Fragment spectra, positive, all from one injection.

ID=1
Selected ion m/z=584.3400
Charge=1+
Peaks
143.1180 (13) [C7H15N2O+] 169.1340 (88) [C9H17N2O+] 170.1370 (8) 171.1136 (8) [C8H15N2O2+] 197.1288 (55) [C10H17N2O2+] 200.1032 (82) [C8H14N3O3+] 201.0874 (77) 202.0907 (8) 218.1137 (84) 219.1171 (10)
228.1348 (16) [C10H18N3O3+] 268.1659 (16) [C13H22N3O3+] 317.1814 (15) [C13H25N4O5+] 325.1874 (60) 326.1898 (11) 397.2097 (8) 414.2348 (100) [C18H32N5O6+] 415.2379 (24)
Annotation: C26H46N7O8+; most likely C26H45N7O8 as [M+H]+. No structure assigned. RT 2.5 min.

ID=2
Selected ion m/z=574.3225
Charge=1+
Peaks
116.0705 (7) [C5H10NO2+] 136.0753 (9) [C8H10NO+] 171.1494 (11) [C9H19N2O+] 199.1444 (9) [C10H19N2O2+] 233.1285 (100) [C13H17N2O2+] 234.1315 (13) 261.1232 (58) [C14H17N2O3+] 262.1260 (8) 279.1339 (19) [C14H19N2O4+] 376.1866 (18) [C19H26N3O5+]
377.1904 (5)
Annotation: C29H44N5O7+; most likely C29H43N5O7 as [M+H]+. No structure assigned. Class: Polypeptides. RT 3.1 min.
Structure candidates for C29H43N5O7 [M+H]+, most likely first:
  0.22 CC(C)C(N)C(=O)NC(C(=O)N1CCCC1C(=O)NC(Cc1ccc(O)cc1)C(=O)N1CCCC1C(=O)O)C(C)C (in silico)
  0.78 other

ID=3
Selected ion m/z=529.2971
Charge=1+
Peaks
183.1497 (41) 184.1087 (17) [C8H14N3O2+] 195.0762 (27) [C9H11N2O3+] 205.1187 (21) 211.1438 (18) [C11H19N2O2+] 212.1032 (29) [C9H14N3O3+] 220.1443 (22) [C12H18N3O+] 266.1503 (59) [C13H20N3O3+] 280.1656 (13) [C14H22N3O3+] 307.1768 (26) [C15H23N4O3+]
308.1614 (100) [C15H22N3O4+] 309.1644 (17) 318.1458 (15) [C18H22O5+•] 325.1874 (70) 326.1892 (12) 395.1965 (12) [C21H25N5O3+•] 415.2549 (15) [C19H35N4O6+] 529.2974 (12) [precursor]
Annotation: C23H41N6O8+; most likely C23H40N6O8 as [M+H]+. No structure assigned. Class: Carboxylic acids and derivatives. RT 2.9 min.

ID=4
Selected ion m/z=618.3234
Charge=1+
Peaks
182.0650 (14) [C5H12NO6+] 198.1205 (17) 226.1188 (100) 243.1085 (28) 244.0937 (15) 261.1175 (17) [C7H15N7O4+•] 301.0761 (17) 337.1046 (53) 338.1101 (17) 340.1603 (15) [C14H22N5O5+]
341.1439 (26) 358.1742 (69) 359.1709 (17) 413.9765 (14) 475.9995 (20) 477.9857 (29) 540.0056 (94) 558.0233 (34)
Annotation: C29H44N7O8+; most likely C29H43N7O8 as [M+H]+. No structure assigned. Class: Polypeptides. RT 2.7 min.

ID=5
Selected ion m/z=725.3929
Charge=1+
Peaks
86.0995 (19) 183.1507 (58) 203.1399 (18) [C9H19N2O3+] 211.1458 (75) [C8H20FN2O3+] 212.1465 (15) 226.1224 (53) 227.1193 (23) [C11H16FN2O2+] 300.1944 (100) 301.1986 (32) 311.1756 (25)
340.1649 (51) 341.1837 (46) 351.1734 (19) 369.1847 (29) 453.2513 (61) 454.2462 (15) [C24H32N5O4+] 538.3339 (17) 566.3347 (35) [C36H44N3O3+]
Annotation: Ion C40H50FN8O4+; neutral C40H49FN8O4, RDBE 20; structure open. RT 4.2 min.

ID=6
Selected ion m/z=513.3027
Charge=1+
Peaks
169.1339 (92) [C9H17N2O+] 170.1366 (8) 197.1286 (100) [C10H17N2O2+] 198.1319 (9) 200.1034 (69) [C8H14N3O3+] 201.0878 (61) 202.0906 (7) 218.1138 (57) [C8H16N3O4+] 228.1348 (18) [C10H18N3O3+] 278.1868 (7) [C15H24N3O2+]
296.1975 (14) [C15H26N3O3+] 317.1819 (9) [C13H25N4O5+] 325.1874 (34) [C15H25N4O4+] 397.2089 (9) [C18H29N4O6+] 414.2345 (39) [C18H32N5O6+ loss of C5H9NO] 415.2380 (8) 424.2560 (15) [C20H34N5O5+ loss of C3H7NO2] 513.3035 (35) [precursor]
Annotation: C23H41N6O7+; most likely C23H40N6O7 as [M+H]+. No structure assigned. Class: Polypeptides. RT 1.9 min.
Structure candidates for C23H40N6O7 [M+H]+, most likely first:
  0.21 CC(NC(=O)C(CCC(N)=O)NC(=O)C(NC(=O)C1CCCN1C(=O)C(N)C(C)C)C(C)C)C(=O)O (in silico)
  0.79 other

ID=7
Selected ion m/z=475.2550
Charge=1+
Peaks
116.0701 (14) [C5H10NO2+] 126.0549 (5) [C6H8NO2+] 136.0765 (38) [C8H10NO+] 169.1342 (28) [C9H17N2O+] 197.1290 (56) [C10H17N2O2+] 198.1306 (5) 233.1291 (100) [C13H17N2O2+] 234.1306 (13) 261.1233 (39) [C14H17N2O3+] 262.1232 (5)
279.1355 (27) [C17H17N3O+•] 280.1367 (4) 332.6508 (5) 360.1920 (12) [C19H26N3O4+] 376.1867 (15) [C19H26N3O5+ loss of C5H9NO] 475.2527 (9) [precursor]
Annotation: C24H35N4O6+; most likely C24H34N4O6 as [M+H]+. No structure assigned. Class: Polypeptides. RT 2.8 min.
Structure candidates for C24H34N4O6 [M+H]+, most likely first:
  0.23 CC(C)C(N)C(=O)N1CCCC1C(=O)NC(Cc1ccc(O)cc1)C(=O)N1CCCC1C(=O)O (in silico)
  0.77 other

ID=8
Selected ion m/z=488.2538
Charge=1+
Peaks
83.0617 (5) 86.0977 (6) 150.0589 (6) [C5H12NO2S+] 180.1135 (48) [C9H14N3O+] 181.0977 (60) [C9H13N2O2+] 182.1031 (9) 183.1497 (18) 207.1039 (5) 208.1082 (100) [C10H14N3O2+] 209.0939 (37)
211.1457 (11) 263.1429 (23) 294.1775 (6) [C10H24N5O5+] 322.1777 (8) 339.2028 (28) [C16H27N4O4+] 470.2456 (54) [C21H36N5O5S+ loss of H2O] 471.2450 (15) 472.2428 (5)
Annotation: C21H38N5O6S+; most likely C21H37N5O6S as [M+H]+. No structure assigned. Class: Polypeptides. RT 2.8 min.

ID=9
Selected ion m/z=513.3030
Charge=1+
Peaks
130.0505 (19) [C5H8NO3+] 143.1191 (12) 147.0766 (67) [C5H11N2O3+] 148.0787 (4) 169.1338 (100) [C9H17N2O+] 170.1385 (5) 171.1136 (7) [C8H15N2O2+] 197.1292 (59) [C10H17N2O2+] 198.1288 (5) [C14H16N+] 246.1452 (44) [C10H20N3O4+]
247.1477 (5) 268.1666 (6) 343.1975 (61) [C15H27N4O5+] 344.1980 (10)
Annotation: C23H41N6O7+; most likely C23H40N6O7 as [M+H]+. No structure assigned. Class: Polypeptides. RT 1.2 min.
Structure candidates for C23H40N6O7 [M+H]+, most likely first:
  0.22 CC(N)C(=O)NC(C(=O)N1CCCC1C(=O)NC(C(=O)NC(CCC(N)=O)C(=O)O)C(C)C)C(C)C (in silico)
  0.78 other

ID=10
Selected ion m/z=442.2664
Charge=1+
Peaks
98.0589 (5) 130.0492 (11) [C5H8NO3+] 147.0765 (55) [C5H11N2O3+] 169.1340 (93) [C9H17N2O+] 170.1349 (5) 197.1285 (100) [C10H17N2O2+] 198.1391 (10) 216.9797 (10) 234.9902 (9) 246.1459 (39)
268.2066 (4) 275.0045 (4) 276.9993 (16) 295.0141 (5) 296.1959 (13) [C15H26N3O3+] 343.1971 (66) [C15H27N4O5+ loss of C5H9NO] 344.1956 (5) [C19H26N3O3+ loss of CH10N2O3] 442.2664 (20) [precursor]
Annotation: C20H36N5O6+; most likely C20H35N5O6 as [M+H]+. No structure assigned. Class: Polypeptides. RT 0.6 min.
Structure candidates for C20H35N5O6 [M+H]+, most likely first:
  0.20 CC(C)C(N)C(=O)N1CCCC1C(=O)NC(C(=O)NC(CCC(N)=O)C(=O)O)C(C)C (in silico)
  0.80 other

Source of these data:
Species: Homo sapiens
Mass spectrometer: maXis
Extract: methanol-water (4:1)
Clinical group: healthy
Method: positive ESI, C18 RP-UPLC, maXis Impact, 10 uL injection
Material: breast milk
Repository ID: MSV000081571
